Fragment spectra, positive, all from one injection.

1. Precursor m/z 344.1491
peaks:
- {moz: 91.0548, I: 4}
- {moz: 105.0344, I: 7}
- {moz: 117.0338, I: 15, assignment: "C8H5O+"}
- {moz: 118.0376, I: 2}
- {moz: 119.0503, I: 5}
- {moz: 145.0283, I: 81, assignment: "C9H5O2+"}
- {moz: 146.0312, I: 7}
- {moz: 149.0611, I: 14}
- {moz: 151.0740, I: 22}
- {moz: 163.0378, I: 2}
- {moz: 163.0755, I: 4}
- {moz: 177.0541, I: 100, assignment: "C10H9O3+"}
- {moz: 178.0577, I: 12}
C19H21NO5, seen as [M+H]+. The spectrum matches n-feruloyl-3-methoxytyramine, c1c(CCN=C(O)C=Cc2ccc(O)c(OC)c2)ccc(O)c1OC (MSI level 2). (Phenylpropanoids and polyketides > Cinnamic acids and derivatives). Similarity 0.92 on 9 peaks. RT 4.5 min.

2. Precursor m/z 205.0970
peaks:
- {moz: 91.0546, I: 6, assignment: "C7H7+"}
- {moz: 115.0546, I: 11, assignment: "C9H7+ (C2H6N2O2 lost)"}
- {moz: 116.0554, I: 3}
- {moz: 117.0599, I: 18}
- {moz: 118.0648, I: 98, assignment: "C8H8N+ (*c1c[nH]c2ccccc12)"}
- {moz: 119.0684, I: 10}
- {moz: 128.0523, I: 2}
- {moz: 130.0652, I: 22, assignment: "C9H8N+ indolylmethyl (quinolinium)"}
- {moz: 131.0707, I: 3}
- {moz: 132.0817, I: 27, assignment: "C9H10N+ (*Cc1c[nH]c2ccccc12)"}
- {moz: 133.0839, I: 5}
- {moz: 142.0654, I: 25, assignment: "C10H8N+ (CH5NO2 lost)"}
- {moz: 143.0737, I: 53, assignment: "C10H9N+•"}
- {moz: 144.0429, I: 2}
- {moz: 144.0808, I: 59, assignment: "C10H10N+ (CH3NO2 lost)"}
- {moz: 145.0707, I: 2}
- {moz: 145.0812, I: 3}
- {moz: 146.0609, I: 100, assignment: "C9H8NO+ (C2H5NO lost)"}
- {moz: 147.0647, I: 7}
- {moz: 155.0594, I: 5}
- {moz: 159.0914, I: 19, assignment: "C10H11N2+ tryptophan immonium"}
- {moz: 160.0719, I: 3}
- {moz: 170.0608, I: 17, assignment: "C11H8NO+ (H2O + NH3 lost)"}
- {moz: 171.0622, I: 3}
- {moz: 188.0720, I: 20}
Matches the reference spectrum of Tryptophan. Formula C11H12N2O2, ion [M+H]+, structure NC(Cc1c[nH]c2ccccc12)C(=O)O. Class: Organoheterocyclic compounds > Indoles and derivatives. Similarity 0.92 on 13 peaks. RT 1.0 min.

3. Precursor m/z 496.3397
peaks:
- {moz: 86.0965, I: 5, assignment: "C5H12N+"}
- {moz: 87.0999, I: 1}
- {moz: 104.1075, I: 20, assignment: "C5H14NO+"}
- {moz: 125.0012, I: 7}
- {moz: 184.0735, I: 100, assignment: "C5H15NO4P+"}
- {moz: 185.0760, I: 7}
- {moz: 258.1091, I: 2}
- {moz: 313.2729, I: 5, assignment: "C19H37O3+"}
- {moz: 335.1906, I: 2}
- {moz: 478.3311, I: 5, assignment: "C24H49NO6P+ (H2O lost)"}
- {moz: 494.5658, I: 15}
- {moz: 496.3379, I: 15, assignment: "C24H51NO7P+ precursor"}
Lipid: LPC 16:0 (C24H50NO7P, [M+H]+). RT 7.0 min.

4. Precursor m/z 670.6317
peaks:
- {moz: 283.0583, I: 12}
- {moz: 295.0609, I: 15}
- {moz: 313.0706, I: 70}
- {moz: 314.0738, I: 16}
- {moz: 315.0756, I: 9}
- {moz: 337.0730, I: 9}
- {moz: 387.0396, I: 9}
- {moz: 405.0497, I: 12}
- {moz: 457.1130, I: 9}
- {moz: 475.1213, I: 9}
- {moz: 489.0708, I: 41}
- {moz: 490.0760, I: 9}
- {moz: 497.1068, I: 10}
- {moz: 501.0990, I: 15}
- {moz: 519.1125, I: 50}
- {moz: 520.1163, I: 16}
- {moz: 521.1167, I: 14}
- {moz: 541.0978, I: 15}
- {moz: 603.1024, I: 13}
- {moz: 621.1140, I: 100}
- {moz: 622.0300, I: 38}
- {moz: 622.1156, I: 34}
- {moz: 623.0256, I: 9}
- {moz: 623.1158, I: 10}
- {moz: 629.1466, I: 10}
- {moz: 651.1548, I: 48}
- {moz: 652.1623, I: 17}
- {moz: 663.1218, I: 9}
Unknown. RT 4.0 min.

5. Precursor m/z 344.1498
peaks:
- {moz: 89.0424, I: 1}
- {moz: 91.0565, I: 3}
- {moz: 98.9753, I: 1}
- {moz: 105.0322, I: 1}
- {moz: 117.0341, I: 16, assignment: "C8H5O+"}
- {moz: 118.0366, I: 2}
- {moz: 119.0492, I: 5, assignment: "C8H7O+"}
- {moz: 134.0356, I: 2}
- {moz: 135.0428, I: 2}
- {moz: 136.0497, I: 2}
- {moz: 137.0607, I: 1}
- {moz: 145.0285, I: 84, assignment: "C9H5O2+"}
- {moz: 146.0323, I: 5}
- {moz: 149.0590, I: 15, assignment: "C9H9O2+"}
- {moz: 151.0753, I: 20, assignment: "C9H11O2+"}
- {moz: 152.0762, I: 2}
- {moz: 177.0546, I: 100, assignment: "C10H9O3+"}
- {moz: 178.0592, I: 9}
- {moz: 179.0600, I: 2}
- {moz: 254.0435, I: 1}
- {moz: 313.0712, I: 5}
n-feruloyl-3-methoxytyramine, C19H21NO5, [M+H]+, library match (level 2). SMILES COc1cc(C=CC(O)=NCCc2ccc(O)c(OC)c2)ccc1O. Class: Phenylpropanoids and polyketides > Cinnamic acids and derivatives. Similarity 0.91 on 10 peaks. RT 3.8 min.

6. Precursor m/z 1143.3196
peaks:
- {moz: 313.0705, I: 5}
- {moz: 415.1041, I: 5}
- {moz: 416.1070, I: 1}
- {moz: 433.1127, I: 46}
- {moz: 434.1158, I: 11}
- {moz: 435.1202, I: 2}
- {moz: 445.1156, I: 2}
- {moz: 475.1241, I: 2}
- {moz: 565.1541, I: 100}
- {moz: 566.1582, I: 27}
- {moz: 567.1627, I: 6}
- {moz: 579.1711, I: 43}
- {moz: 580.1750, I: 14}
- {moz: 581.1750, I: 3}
Unassigned. RT 3.8 min.

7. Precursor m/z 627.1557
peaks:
- {moz: 85.0289, I: 3}
- {moz: 97.0302, I: 1}
- {moz: 127.0391, I: 3}
- {moz: 145.0503, I: 5, assignment: "C6H9O4+"}
- {moz: 302.9720, I: 1}
- {moz: 303.0497, I: 100, assignment: "C15H11O7+"}
- {moz: 304.0543, I: 18}
- {moz: 305.0552, I: 3}
- {moz: 542.0043, I: 2}
- {moz: 623.0289, I: 1}
- {moz: 624.0339, I: 18}
- {moz: 625.0365, I: 3}
Composition C27H31O17+; not identified further. Likely class: Flavonoids. Estimated probability 0.99. RT 3.6 min.
Structure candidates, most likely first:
  Delphinidin 3,5-diglucoside, OCC1OC(Oc2cc3c(OC4OC(CO)C(O)C(O)C4O)cc(O)cc3[o+]c2-c2cc(O)c(O)c(O)c2)C(O)C(O)C1O as [M]+ 0.18
  q-Gal-glu, O=c1c(OC2OC(CO)C(O)C(O)C2O)c(-c2ccc(O)c(O)c2)oc2cc(OC3OC(CO)C(O)C(O)C3O)cc(O)c12 as [M+H]+ 0.08
  none of these 0.74

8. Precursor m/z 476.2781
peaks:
- {moz: 79.0581, I: 4}
- {moz: 93.0697, I: 4, assignment: "C7H9+"}
- {moz: 95.0865, I: 8, assignment: "C7H11+"}
- {moz: 107.0857, I: 6, assignment: "C8H11+"}
- {moz: 109.0662, I: 4}
- {moz: 109.1020, I: 6, assignment: "C8H13+"}
- {moz: 121.1017, I: 12, assignment: "C9H13+"}
- {moz: 133.1025, I: 5}
- {moz: 135.1186, I: 7}
- {moz: 149.1336, I: 4}
- {moz: 304.2602, I: 5}
- {moz: 335.2574, I: 100, assignment: "C21H35O3+"}
- {moz: 336.2617, I: 17}
LPE 18:3, C23H42NO7P, [M+H]+; lysophosphatidylethanolamine by its class-specific fragments. RT 6.4 min.

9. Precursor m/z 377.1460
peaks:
- {moz: 100.0735, I: 2}
- {moz: 137.0597, I: 2}
- {moz: 149.0604, I: 2}
- {moz: 152.0707, I: 2}
- {moz: 172.0860, I: 17}
- {moz: 173.0840, I: 2}
- {moz: 177.0551, I: 2}
- {moz: 179.0704, I: 3}
- {moz: 190.1014, I: 3}
- {moz: 197.0908, I: 2}
- {moz: 198.0653, I: 4, assignment: "C11H8N3O+"}
- {moz: 200.0823, I: 6, assignment: "C11H10N3O+"}
- {moz: 201.0881, I: 2}
- {moz: 214.0993, I: 2}
- {moz: 216.0776, I: 14}
- {moz: 243.0873, I: 100}
- {moz: 244.0912, I: 15}
- {moz: 245.0970, I: 2}
- {moz: 305.2538, I: 1}
- {moz: 359.1353, I: 8, assignment: "C17H19N4O5+ (H2O lost)"}
- {moz: 377.1460, I: 36, assignment: "C17H21N4O6+ precursor"}
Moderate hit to Riboflavin, c12nc(=O)[nH]c(=O)c-1nc1cc(C)c(C)cc1n2CC(O)C(O)C(O)CO; C17H20N4O6 as [M+H]+. The formula is firmer than the structure. (Organoheterocyclic compounds > Pteridines and derivatives). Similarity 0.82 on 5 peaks. RT 3.3 min.

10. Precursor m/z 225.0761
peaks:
- {moz: 89.0384, I: 9, assignment: "C7H5+"}
- {moz: 91.0543, I: 52, assignment: "C7H7+"}
- {moz: 105.0318, I: 7}
- {moz: 117.0336, I: 7, assignment: "C8H5O+"}
- {moz: 118.0415, I: 28, assignment: "C8H6O+•"}
- {moz: 119.0488, I: 72, assignment: "C8H7O+"}
- {moz: 121.0276, I: 12, assignment: "C7H5O2+"}
- {moz: 129.0451, I: 7}
- {moz: 131.0879, I: 17}
- {moz: 132.0192, I: 35}
- {moz: 133.0216, I: 6}
- {moz: 135.0447, I: 9, assignment: "C8H7O2+ (C3H6O3 lost)"}
- {moz: 136.0524, I: 9}
- {moz: 137.0620, I: 8}
- {moz: 145.0211, I: 8}
- {moz: 146.0341, I: 9}
- {moz: 147.0439, I: 100, assignment: "C9H7O2+ (C2H6O3 lost)"}
- {moz: 148.0475, I: 6}
- {moz: 149.0230, I: 54, assignment: "C8H5O3+ (C3H8O2 lost)"}
- {moz: 149.0546, I: 6}
- {moz: 153.0583, I: 7}
- {moz: 157.0402, I: 23}
- {moz: 164.0476, I: 24, assignment: "C9H8O3+•"}
- {moz: 175.0384, I: 42, assignment: "C10H7O3+ (CH6O2 lost)"}
- {moz: 177.0179, I: 10, assignment: "C9H5O4+ (C2H8O lost)"}
- {moz: 179.0671, I: 14}
- {moz: 192.0436, I: 34}
- {moz: 207.0643, I: 31, assignment: "C11H11O4+ (H2O lost)"}
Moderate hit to Sinapic acid, COc1cc(C=CC(=O)O)cc(OC)c1O; C11H12O5 as [M+H]+. The formula is firmer than the structure. Belongs to Cinnamic acids and derivatives. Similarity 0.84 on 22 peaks. RT 3.3 min.

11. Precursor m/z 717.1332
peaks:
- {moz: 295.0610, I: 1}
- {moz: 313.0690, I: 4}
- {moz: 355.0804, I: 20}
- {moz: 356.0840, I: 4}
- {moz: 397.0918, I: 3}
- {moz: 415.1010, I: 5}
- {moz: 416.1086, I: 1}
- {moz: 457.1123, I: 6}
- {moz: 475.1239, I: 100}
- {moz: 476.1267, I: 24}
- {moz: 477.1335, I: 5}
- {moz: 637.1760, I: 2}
No confident match or formula. RT 3.7 min.

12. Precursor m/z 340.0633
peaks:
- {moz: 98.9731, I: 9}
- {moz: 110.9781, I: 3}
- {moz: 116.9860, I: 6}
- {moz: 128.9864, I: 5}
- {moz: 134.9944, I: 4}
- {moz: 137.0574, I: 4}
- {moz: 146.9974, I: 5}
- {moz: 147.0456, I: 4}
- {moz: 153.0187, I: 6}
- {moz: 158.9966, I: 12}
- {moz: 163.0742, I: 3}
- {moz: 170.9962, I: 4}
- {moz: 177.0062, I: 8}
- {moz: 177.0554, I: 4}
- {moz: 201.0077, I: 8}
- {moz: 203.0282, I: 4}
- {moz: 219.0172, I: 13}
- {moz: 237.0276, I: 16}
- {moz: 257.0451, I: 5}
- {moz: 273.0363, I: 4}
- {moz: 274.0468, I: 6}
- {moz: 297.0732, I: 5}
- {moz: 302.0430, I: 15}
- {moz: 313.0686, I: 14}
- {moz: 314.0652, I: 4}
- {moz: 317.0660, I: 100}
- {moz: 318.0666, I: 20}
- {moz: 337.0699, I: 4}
Unknown. RT 3.8 min.

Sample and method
Source given for the study: food metagenome
Instrument: maXis
Method: dilution 1x
Material: red chard
Dataset: GFOP - subsets - Qemistree
